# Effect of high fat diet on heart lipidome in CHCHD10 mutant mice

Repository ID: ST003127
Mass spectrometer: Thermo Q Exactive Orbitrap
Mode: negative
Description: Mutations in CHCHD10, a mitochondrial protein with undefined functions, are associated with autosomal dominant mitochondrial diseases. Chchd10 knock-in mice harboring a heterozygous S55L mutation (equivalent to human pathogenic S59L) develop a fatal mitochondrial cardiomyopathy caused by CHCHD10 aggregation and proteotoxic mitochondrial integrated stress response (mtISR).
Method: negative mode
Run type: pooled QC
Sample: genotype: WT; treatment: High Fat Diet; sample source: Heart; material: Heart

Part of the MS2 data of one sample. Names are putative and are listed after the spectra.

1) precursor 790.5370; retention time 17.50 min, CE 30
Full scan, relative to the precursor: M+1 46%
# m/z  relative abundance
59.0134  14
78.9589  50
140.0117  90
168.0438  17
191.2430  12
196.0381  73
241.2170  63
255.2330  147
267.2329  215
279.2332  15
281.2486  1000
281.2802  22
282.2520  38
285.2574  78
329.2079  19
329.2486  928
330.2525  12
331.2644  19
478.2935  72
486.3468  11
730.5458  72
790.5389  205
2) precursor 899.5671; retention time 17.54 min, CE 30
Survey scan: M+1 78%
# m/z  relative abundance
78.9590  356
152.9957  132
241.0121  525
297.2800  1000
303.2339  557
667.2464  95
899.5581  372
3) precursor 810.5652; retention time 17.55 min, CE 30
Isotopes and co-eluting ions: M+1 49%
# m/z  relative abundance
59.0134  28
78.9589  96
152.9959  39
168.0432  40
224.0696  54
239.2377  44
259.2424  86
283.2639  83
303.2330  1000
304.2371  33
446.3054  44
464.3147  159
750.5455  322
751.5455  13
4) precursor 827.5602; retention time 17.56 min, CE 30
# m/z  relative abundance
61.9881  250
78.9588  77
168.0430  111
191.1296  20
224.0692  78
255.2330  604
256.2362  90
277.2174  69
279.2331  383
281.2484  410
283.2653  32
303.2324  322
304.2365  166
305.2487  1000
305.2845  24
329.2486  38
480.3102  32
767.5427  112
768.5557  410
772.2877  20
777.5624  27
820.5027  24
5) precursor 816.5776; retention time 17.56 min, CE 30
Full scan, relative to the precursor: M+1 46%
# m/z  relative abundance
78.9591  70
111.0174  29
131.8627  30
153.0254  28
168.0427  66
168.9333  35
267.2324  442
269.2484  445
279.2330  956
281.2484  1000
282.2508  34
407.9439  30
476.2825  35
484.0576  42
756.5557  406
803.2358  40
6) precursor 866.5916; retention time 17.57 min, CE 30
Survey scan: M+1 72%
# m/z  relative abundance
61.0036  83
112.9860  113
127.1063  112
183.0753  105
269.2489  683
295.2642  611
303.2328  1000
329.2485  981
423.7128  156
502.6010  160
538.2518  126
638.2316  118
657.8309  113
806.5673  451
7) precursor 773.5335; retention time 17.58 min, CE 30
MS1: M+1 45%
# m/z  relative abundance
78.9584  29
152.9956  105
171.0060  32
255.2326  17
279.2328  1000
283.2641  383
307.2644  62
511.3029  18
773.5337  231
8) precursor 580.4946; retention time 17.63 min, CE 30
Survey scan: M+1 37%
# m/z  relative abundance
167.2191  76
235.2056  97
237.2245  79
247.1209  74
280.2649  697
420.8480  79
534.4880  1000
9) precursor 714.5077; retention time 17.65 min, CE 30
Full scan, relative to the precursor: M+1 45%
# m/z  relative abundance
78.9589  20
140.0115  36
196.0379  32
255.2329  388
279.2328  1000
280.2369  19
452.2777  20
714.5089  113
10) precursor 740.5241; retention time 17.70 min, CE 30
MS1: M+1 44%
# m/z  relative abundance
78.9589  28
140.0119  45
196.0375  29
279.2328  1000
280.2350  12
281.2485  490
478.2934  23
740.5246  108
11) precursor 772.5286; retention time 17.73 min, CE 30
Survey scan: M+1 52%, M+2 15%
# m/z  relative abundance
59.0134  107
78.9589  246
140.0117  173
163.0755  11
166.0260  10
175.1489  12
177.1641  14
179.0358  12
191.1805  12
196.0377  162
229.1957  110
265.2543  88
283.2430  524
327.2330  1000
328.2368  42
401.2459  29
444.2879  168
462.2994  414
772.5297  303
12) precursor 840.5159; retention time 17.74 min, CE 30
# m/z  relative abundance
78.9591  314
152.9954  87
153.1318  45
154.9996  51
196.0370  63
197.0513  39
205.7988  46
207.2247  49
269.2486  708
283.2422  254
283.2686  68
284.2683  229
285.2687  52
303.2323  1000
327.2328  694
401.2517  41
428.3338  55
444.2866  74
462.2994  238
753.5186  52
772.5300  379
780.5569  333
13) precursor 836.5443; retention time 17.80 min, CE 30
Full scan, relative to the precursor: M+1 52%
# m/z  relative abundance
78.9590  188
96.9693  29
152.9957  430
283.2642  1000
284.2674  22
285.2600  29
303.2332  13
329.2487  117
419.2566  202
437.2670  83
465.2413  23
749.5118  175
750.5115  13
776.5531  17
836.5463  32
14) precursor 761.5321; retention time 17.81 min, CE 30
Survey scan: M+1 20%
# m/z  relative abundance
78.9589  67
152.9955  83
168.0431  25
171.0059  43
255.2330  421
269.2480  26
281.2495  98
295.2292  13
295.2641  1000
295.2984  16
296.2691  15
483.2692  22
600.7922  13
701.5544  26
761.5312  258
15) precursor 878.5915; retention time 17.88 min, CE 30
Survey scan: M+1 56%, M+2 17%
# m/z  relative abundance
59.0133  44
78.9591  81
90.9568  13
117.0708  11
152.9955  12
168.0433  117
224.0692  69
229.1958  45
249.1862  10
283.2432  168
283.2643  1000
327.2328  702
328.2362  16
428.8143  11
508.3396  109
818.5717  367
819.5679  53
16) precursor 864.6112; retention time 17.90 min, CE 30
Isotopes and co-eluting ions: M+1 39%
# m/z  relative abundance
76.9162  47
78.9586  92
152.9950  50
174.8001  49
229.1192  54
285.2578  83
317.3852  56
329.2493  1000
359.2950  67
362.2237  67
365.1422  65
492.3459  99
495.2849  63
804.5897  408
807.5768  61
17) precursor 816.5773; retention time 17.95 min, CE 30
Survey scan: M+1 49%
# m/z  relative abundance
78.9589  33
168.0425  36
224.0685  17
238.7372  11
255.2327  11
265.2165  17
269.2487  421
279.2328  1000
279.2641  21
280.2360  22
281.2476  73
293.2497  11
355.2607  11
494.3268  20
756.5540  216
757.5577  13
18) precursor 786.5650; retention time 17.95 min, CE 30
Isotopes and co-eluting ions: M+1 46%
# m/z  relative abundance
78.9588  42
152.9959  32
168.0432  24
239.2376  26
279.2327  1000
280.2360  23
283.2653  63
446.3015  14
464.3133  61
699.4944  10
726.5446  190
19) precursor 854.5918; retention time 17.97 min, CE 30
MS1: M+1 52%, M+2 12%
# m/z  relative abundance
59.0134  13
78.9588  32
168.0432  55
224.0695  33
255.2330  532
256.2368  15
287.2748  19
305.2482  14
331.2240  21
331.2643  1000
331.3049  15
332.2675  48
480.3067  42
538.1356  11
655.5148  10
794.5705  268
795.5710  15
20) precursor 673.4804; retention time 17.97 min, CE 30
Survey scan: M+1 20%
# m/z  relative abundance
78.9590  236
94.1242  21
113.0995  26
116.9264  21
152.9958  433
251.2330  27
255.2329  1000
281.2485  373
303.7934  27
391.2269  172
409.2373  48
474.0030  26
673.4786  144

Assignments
1 (790.5370): phosphatidylethanolamine; PE 18:1_22:5; C45H78NO8P; [M-H]-.
Peak formulas, by exact mass: 790.5389 = C45H77NO8P- precursor; 478.2935 = C23H45NO7P-; 329.2486 = C22H33O2-; 281.2486 = C18H33O2-; 267.2329 = C17H31O2-; 255.2330 = C16H31O2-; 241.2170 = C15H29O2-; 196.0381 = C5H11NO5P-; 140.0117 = C2H7NO4P-; 78.9589 = O3P-
2 (899.5671): Lipid: PI 19:0_20:4 (C48H85O13P, [M-H]-).
Peak formulas, by exact mass: 899.5581 = C48H84O13P- precursor; 297.2800 = C19H37O2-; 241.0121 = C6H10O8P-; 152.9957 = C3H6O5P-; 78.9590 = O3P-
3 (810.5652): Likely formula C44H80NO7P ([M+HCOO]-, ion C45H81NO9P-). Likely class: Glycerophospholipids.
Peak formulas, by exact mass: 750.5455 = C43H77NO7P- (loss of C2H4O2); 464.3147 = C23H47NO6P-; 303.2330 = C20H31O2-; 283.2639 = C18H35O2-; 259.2424 = C19H31-; 239.2377 = C16H31O-; 224.0696 = C7H15NO5P-; 168.0432 = C4H11NO4P-; 78.9589 = O3P-
4 (827.5602): Not annotated.
5 (816.5776): Lipid: PC 35:2 (C43H82NO8P, [M+HCOO]-).
Peak formulas, by exact mass: 756.5557 = C42H79NO8P- (loss of C2H4O2); 281.2484 = C18H33O2-; 279.2330 = C18H31O2-; 269.2484 = C17H33O2-; 267.2324 = C17H31O2-; 168.0427 = C4H11NO4P-; 78.9591 = O3P-
6 (866.5916): [M+HCOO]- of PC 39:5, C47H84NO8P (rule-based lipid annotation). Sum composition; the individual chains are not resolved.
Peak formulas, by exact mass: 329.2485 = C22H33O2-; 303.2328 = C20H31O2-; 295.2642 = C19H35O2-; 269.2489 = C17H33O2-
7 (773.5335): PG 18:0_18:2, C42H79O10P, [M-H]-; phosphatidylglycerol (or its isomer BMP) by its class-specific fragments.
Peak formulas, by exact mass: 773.5337 = C42H78O10P- precursor; 307.2644 = C20H35O2-; 283.2641 = C18H35O2-; 279.2328 = C18H31O2-; 152.9956 = C3H6O5P-
8 (580.4946): Composition C35H66NO5-; not identified further. Likely class: Fatty Acyls.
Peak formulas, by exact mass: 534.4880 = C34H64NO3- (loss of CH2O2); 280.2649 = C18H34NO-
9 (714.5077): Fragments are those of a phosphatidylethanolamine. Mass fits PE 16:0_18:2, C39H74NO8P, as [M-H]-.
Peak formulas, by exact mass: 714.5089 = C39H73NO8P- precursor; 279.2328 = C18H31O2-; 255.2329 = C16H31O2-
10 (740.5241): [M-H]- of PE 18:1_18:2, C41H76NO8P (rule-based lipid annotation).
Peak formulas, by exact mass: 740.5246 = C41H75NO8P- precursor; 281.2485 = C18H33O2-; 279.2328 = C18H31O2-; 140.0119 = C2H7NO4P-
11 (772.5286): Composition C45H75NO7P-; not identified further. Likely class: Glycerophospholipids.
Peak formulas, by exact mass: 772.5297 = C45H75NO7P- precursor; 462.2994 = C23H45NO6P-; 444.2879 = C23H43NO5P-; 327.2330 = C22H31O2-; 283.2430 = C21H31-; 265.2543 = C18H33O-; 229.1957 = C17H25-; 196.0377 = C5H11NO5P-; 140.0117 = C2H7NO4P-; 78.9589 = O3P-; 59.0134 = C2H3O2-
12 (840.5159): [M-H+HCOONa]- of PE O-40:8, C45H76NO7P. This ion alone may not settle the call.
Peak formulas, by exact mass: 772.5300 = C45H75NO7P- (loss of CHNaO2); 444.2866 = C21H44NNaO5P-; 327.2328 = C22H31O2-; 303.2323 = C20H31O2-; 283.2422 = C21H31-; 269.2486 = C17H33O2-; 78.9591 = O3P-
13 (836.5443): Fragments are those of a phosphatidylserine. Mass fits PS 18:0_22:5, C46H80NO10P, as [M-H]-.
Peak formulas, by exact mass: 836.5463 = C46H79NO10P- precursor; 749.5118 = C43H74O8P- (loss of C3H5NO2); 437.2670 = C21H42O7P-; 419.2566 = C21H40O6P-; 329.2487 = C22H33O2-; 283.2642 = C18H35O2-; 152.9957 = C3H6O5P-; 78.9590 = O3P-
14 (761.5321): Fragments are those of a phosphatidylglycerol (or its isomer BMP). Mass fits PG 16:0_19:1, C41H79O10P, as [M-H]-.
Peak formulas, by exact mass: 761.5312 = C41H78O10P- precursor; 295.2641 = C19H35O2-; 255.2330 = C16H31O2-; 171.0059 = C3H8O6P-; 152.9955 = C3H6O5P-; 78.9589 = O3P-
15 (878.5915): Lipid: PC 18:0_22:6 (C48H84NO8P, [M+HCOO]-).
Peak formulas, by exact mass: 818.5717 = C47H81NO8P- (loss of C2H4O2); 508.3396 = C25H51NO7P-; 327.2328 = C22H31O2-; 283.2643 = C18H35O2-; 283.2432 = C21H31-; 229.1958 = C17H25-; 224.0692 = C7H15NO5P-; 168.0433 = C4H11NO4P-; 78.9591 = O3P-; 59.0133 = C2H3O2-
16 (864.6112): Likely formula C48H86NO7P ([M+HCOO]-, ion C49H87NO9P-). Likely class: Glycerophospholipids.
Peak formulas, by exact mass: 804.5897 = C47H83NO7P- (loss of C2H4O2); 492.3459 = C25H51NO6P-; 359.2950 = C24H39O2-; 329.2493 = C22H33O2-; 285.2578 = C21H33-; 152.9950 = C3H6O5P-; 78.9586 = O3P-
17 (816.5773): [M+HCOO]- of PC 17:0_18:2, C43H82NO8P (rule-based lipid annotation).
Peak formulas, by exact mass: 756.5540 = C42H79NO8P- (loss of C2H4O2); 281.2476 = C18H33O2-; 279.2328 = C18H31O2-; 269.2487 = C17H33O2-
18 (786.5650): [M+HCOO]- of PC O-34:3, C42H80NO7P.
Peak formulas, by exact mass: 726.5446 = C41H77NO7P- (loss of C2H4O2); 464.3133 = C23H47NO6P-; 279.2327 = C18H31O2-; 78.9588 = O3P-
19 (854.5918): Level 3: PC 16:0_22:4 | C46H84NO8P | [M+HCOO]-.
Peak formulas, by exact mass: 794.5705 = C45H81NO8P- (loss of C2H4O2); 331.2643 = C22H35O2-; 255.2330 = C16H31O2-; 168.0432 = C4H11NO4P-
20 (673.4804): Lipid: PA 16:0_18:1 (C37H71O8P, [M-H]-).
Peak formulas, by exact mass: 673.4786 = C37H70O8P- precursor; 281.2485 = C18H33O2-; 255.2329 = C16H31O2-; 152.9958 = C3H6O5P-; 78.9590 = O3P-
